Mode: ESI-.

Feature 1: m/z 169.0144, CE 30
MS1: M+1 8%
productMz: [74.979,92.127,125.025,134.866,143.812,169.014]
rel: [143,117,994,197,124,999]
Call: Ion C7H5O5-, likely [M-H]- of C7H6O5; structure open. Confidence 0.98. Observed at 302 s.
Peak assignments: 125.025 C6H5O3- (loss of CO2); 169.014 C7H5O5- (precursor)
Chance of each structure for C7H6O5 [M-H]-: Phloroglucinol carboxylic acid, O=C(O)c1c(O)cc(O)cc1O, p=30%; Gallic acid, O=C(O)c1cc(O)c(O)c(O)c1, p=13%; 2-methyl-4,6-dioxopyran-3-carboxylic acid, CC1=C(C(=O)O)C(=O)CC(=O)O1, p=3%; other, p=54%

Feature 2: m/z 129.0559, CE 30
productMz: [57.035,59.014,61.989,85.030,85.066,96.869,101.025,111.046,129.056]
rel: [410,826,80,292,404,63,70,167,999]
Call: The ion is C6H9O3-. Confidence 1.00. Observed at 304 s.
Peak assignments: 57.035 C3H5O- (loss of C3H4O2); 59.014 C2H3O2- (loss of C4H6O); 85.030 C4H5O2- (loss of C2H4O); 85.066 C5H9O- (loss of CO2); 101.025 C4H5O3- (loss of C2H4); 111.046 C6H7O2- (loss of H2O); 129.056 C6H9O3- (precursor)

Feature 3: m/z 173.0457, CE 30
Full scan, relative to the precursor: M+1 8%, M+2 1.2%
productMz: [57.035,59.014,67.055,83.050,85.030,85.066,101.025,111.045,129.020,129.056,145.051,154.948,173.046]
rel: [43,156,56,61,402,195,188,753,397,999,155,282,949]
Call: Ion C7H9O5-, likely [M-H]- of C7H10O5; structure open. Confidence 0.99. Observed at 305 s.
Peak assignments: 57.035 C3H5O- (loss of C4H4O4); 59.014 C2H3O2- (loss of C5H6O3); 67.055 C5H7- (loss of C2H2O5); 83.050 C5H7O- (loss of C2H2O4); 85.030 C4H5O2- (loss of C3H4O3); 85.066 C5H9O- (loss of C2O4); 101.025 C4H5O3- (loss of C3H4O2); 111.045 C6H7O2- (loss of CH2O3); 129.020 C5H5O4- (loss of C2H4O); 129.056 C6H9O3- (loss of CO2); 145.051 C6H9O4- (loss of CO); 173.046 C7H9O5- (precursor)
Chance of each structure for C7H10O5 [M-H]-: 2-Oxoheptanedioic acid, O=C(O)CCCCC(=O)C(=O)O, p=30%; C=C(C(=O)O)C(O)CCC(=O)O (in silico), p=5%; 2-(2-oxoethyl)pentanedioic acid, O=CCC(CCC(=O)O)C(=O)O, p=4%; O=C(O)CCC1OC(=O)CC1O (in silico), p=3%; other, p=58%

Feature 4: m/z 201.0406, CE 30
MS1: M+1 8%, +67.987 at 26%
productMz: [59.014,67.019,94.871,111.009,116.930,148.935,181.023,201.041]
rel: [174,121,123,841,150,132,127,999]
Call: The ion is C8H9O6-. Confidence 0.94. Observed at 306 s.
Peak assignments: 59.014 C2H3O2- (loss of C6H6O4); 67.019 C4H3O- (loss of C4H6O5); 111.009 C5H3O3- (loss of C3H6O3); 201.041 C8H9O6- (precursor)

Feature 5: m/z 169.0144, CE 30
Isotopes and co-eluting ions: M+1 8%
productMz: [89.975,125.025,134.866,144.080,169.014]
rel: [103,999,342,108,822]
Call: Ion C7H5O5-, likely [M-H]- of C7H6O5; structure open. Confidence 0.98. Observed at 307 s.
Peak assignments: 125.025 C6H5O3- (loss of CO2); 169.014 C7H5O5- (precursor)
Chance of each structure for C7H6O5 [M-H]-: Gallic acid, O=C(O)c1cc(O)c(O)c(O)c1, p=37%; Phloroglucinol carboxylic acid, O=C(O)c1c(O)cc(O)cc1O, p=14%; 5-hydroxy-2-methyl-4-oxopyran-3-carboxylic acid, Cc1occ(O)c(=O)c1C(=O)O, p=4%; other, p=45%

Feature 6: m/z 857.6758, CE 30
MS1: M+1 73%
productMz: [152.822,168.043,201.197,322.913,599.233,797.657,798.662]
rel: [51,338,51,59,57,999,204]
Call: Level 3: SM 42:2;O2 | C47H93N2O6P | [M+HCOO]-. Observed at 308 s.
Peak assignments: 168.043 C4H11NO4P-; 201.197 C11H25N2O-; 797.657 C46H90N2O6P- (loss of C2H4O2)

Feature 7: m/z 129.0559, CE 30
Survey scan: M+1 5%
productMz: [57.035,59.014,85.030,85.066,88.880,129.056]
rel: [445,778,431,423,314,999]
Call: The ion is C6H9O3-. Confidence 1.00. Observed at 308 s.
Peak assignments: 57.035 C3H5O- (loss of C3H4O2); 59.014 C2H3O2- (loss of C4H6O); 85.030 C4H5O2- (loss of C2H4O); 85.066 C5H9O- (loss of CO2); 129.056 C6H9O3- (precursor)

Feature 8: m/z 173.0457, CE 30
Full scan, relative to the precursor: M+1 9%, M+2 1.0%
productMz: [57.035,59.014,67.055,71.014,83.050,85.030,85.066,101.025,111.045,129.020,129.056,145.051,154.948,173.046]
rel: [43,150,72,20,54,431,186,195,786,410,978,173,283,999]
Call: Ion C7H9O5-, likely [M-H]- of C7H10O5; structure open. Confidence 0.99. Observed at 309 s.
Peak assignments: 57.035 C3H5O- (loss of C4H4O4); 59.014 C2H3O2- (loss of C5H6O3); 67.055 C5H7- (loss of C2H2O5); 83.050 C5H7O- (loss of C2H2O4); 85.030 C4H5O2- (loss of C3H4O3); 85.066 C5H9O- (loss of C2O4); 101.025 C4H5O3- (loss of C3H4O2); 111.045 C6H7O2- (loss of CH2O3); 129.020 C5H5O4- (loss of C2H4O); 129.056 C6H9O3- (loss of CO2); 145.051 C6H9O4- (loss of CO); 173.046 C7H9O5- (precursor)
Chance of each structure for C7H10O5 [M-H]-: 2-Oxoheptanedioic acid, O=C(O)CCCCC(=O)C(=O)O, p=30%; C=C(C(=O)O)C(O)CCC(=O)O (in silico), p=5%; 2-(2-oxoethyl)pentanedioic acid, O=CCC(CCC(=O)O)C(=O)O, p=4%; O=C(O)CCC1OC(=O)CC1O (in silico), p=3%; other, p=58%

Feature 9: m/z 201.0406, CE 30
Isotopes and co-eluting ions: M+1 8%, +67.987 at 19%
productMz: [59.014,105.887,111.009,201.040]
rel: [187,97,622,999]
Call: The ion is C8H9O6-. Confidence 0.96. Observed at 310 s.
Peak assignments: 59.014 C2H3O2- (loss of C6H6O4); 111.009 C5H3O3- (loss of C3H6O3); 201.040 C8H9O6- (precursor)
Chance of each structure for C8H10O6 [M-H]-: 2-(1,2-dihydroxypropyl)-1,3-dioxepine-4,7-dione, CC(O)C(O)C1OC(=O)C=CC(=O)O1, p=28%; [5-(2-hydroxyethyl)-2-oxo-1,3-dioxol-4-yl]methyl acetate, CC(=O)OCc1oc(=O)oc1CCO, p=16%; 2-[2-(2-ethoxy-2-oxoethyl)-3-oxooxiran-2-yl]acetic acid, CCOC(=O)CC1(CC(=O)O)OC1=O, p=14%; other, p=42%

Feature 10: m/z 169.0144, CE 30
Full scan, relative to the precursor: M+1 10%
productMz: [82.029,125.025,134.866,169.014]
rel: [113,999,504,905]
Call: Ion C7H5O5-, likely [M-H]- of C7H6O5; structure open. Confidence 0.98. Observed at 311 s.
Peak assignments: 125.025 C6H5O3- (loss of CO2); 169.014 C7H5O5- (precursor)
Chance of each structure for C7H6O5 [M-H]-: Phloroglucinol carboxylic acid, O=C(O)c1c(O)cc(O)cc1O, p=30%; Gallic acid, O=C(O)c1cc(O)c(O)c(O)c1, p=12%; 5-hydroxy-2-methyl-4-oxopyran-3-carboxylic acid, Cc1occ(O)c(=O)c1C(=O)O, p=4%; other, p=54%

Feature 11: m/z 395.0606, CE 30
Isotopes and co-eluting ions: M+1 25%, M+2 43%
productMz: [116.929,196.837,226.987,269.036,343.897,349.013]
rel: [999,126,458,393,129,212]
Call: Unknown. Observed at 312 s.

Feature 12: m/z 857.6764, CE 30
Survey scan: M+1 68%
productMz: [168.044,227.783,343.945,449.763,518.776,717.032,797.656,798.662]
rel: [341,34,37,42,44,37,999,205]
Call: Fragments are those of a sphingomyelin. Mass fits SM 42:2;O2, C47H93N2O6P, as [M+HCOO]-. Sum composition; the individual chains are not resolved. Observed at 312 s.
Peak assignments: 168.044 C4H11NO4P-; 797.656 C46H90N2O6P- (loss of C2H4O2)

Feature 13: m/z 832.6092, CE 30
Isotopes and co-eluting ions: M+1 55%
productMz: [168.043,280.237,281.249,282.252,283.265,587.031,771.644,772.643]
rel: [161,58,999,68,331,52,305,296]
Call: [M+HCOO]- of PC 36:1, C44H86NO8P. Confidence 0.97. Observed at 312 s.
Peak assignments: 168.043 C4H11NO4P-; 281.249 C18H33O2-; 283.265 C18H35O2-

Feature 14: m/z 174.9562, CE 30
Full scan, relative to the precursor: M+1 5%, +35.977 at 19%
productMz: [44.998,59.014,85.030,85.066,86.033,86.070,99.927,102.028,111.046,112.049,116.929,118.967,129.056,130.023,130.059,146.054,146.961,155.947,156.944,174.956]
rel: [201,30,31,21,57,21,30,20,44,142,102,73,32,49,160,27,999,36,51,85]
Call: No confident match or formula. Observed at 312 s.

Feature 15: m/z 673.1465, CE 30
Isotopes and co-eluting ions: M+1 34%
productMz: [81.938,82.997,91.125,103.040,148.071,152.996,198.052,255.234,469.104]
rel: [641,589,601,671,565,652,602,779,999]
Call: No annotation. Observed at 313 s.

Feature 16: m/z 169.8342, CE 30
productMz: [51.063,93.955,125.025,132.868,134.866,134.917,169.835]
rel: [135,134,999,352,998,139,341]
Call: Unknown. Observed at 313 s.

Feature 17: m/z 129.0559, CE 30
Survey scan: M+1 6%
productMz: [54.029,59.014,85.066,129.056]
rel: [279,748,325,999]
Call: The ion is C6H9O3-. Confidence 0.99. Observed at 313 s.
Peak assignments: 59.014 C2H3O2- (loss of C4H6O); 85.066 C5H9O- (loss of CO2); 129.056 C6H9O3- (precursor)

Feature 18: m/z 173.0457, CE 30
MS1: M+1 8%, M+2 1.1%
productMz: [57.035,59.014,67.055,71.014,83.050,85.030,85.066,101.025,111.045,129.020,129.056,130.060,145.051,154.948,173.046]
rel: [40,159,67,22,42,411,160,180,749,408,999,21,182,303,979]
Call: Ion C7H9O5-, likely [M-H]- of C7H10O5; structure open. Confidence 0.99. Observed at 313 s.
Peak assignments: 57.035 C3H5O- (loss of C4H4O4); 59.014 C2H3O2- (loss of C5H6O3); 67.055 C5H7- (loss of C2H2O5); 83.050 C5H7O- (loss of C2H2O4); 85.030 C4H5O2- (loss of C3H4O3); 85.066 C5H9O- (loss of C2O4); 101.025 C4H5O3- (loss of C3H4O2); 111.045 C6H7O2- (loss of CH2O3); 129.020 C5H5O4- (loss of C2H4O); 129.056 C6H9O3- (loss of CO2); 145.051 C6H9O4- (loss of CO); 173.046 C7H9O5- (precursor)
Chance of each structure for C7H10O5 [M-H]-: 2-Oxoheptanedioic acid, O=C(O)CCCCC(=O)C(=O)O, p=30%; C=C(C(=O)O)C(O)CCC(=O)O (in silico), p=5%; 2-(2-oxoethyl)pentanedioic acid, O=CCC(CCC(=O)O)C(=O)O, p=4%; O=C(O)CCC1OC(=O)CC1O (in silico), p=3%; other, p=58%

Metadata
Sample origin: Chryseobacterium timonianum
Acquired on: Thermo Orbitrap Exploris 120
Strain: isolate G5
Material: sterilized milk culture
Group: psychrophile
Treatment: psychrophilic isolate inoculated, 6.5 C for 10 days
Method: negative ion mode
Run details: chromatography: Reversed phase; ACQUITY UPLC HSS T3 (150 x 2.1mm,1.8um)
Title: Community structure and metabolite profiles of psychrophiles and thermophiles in bovine raw milk from arid inland areas
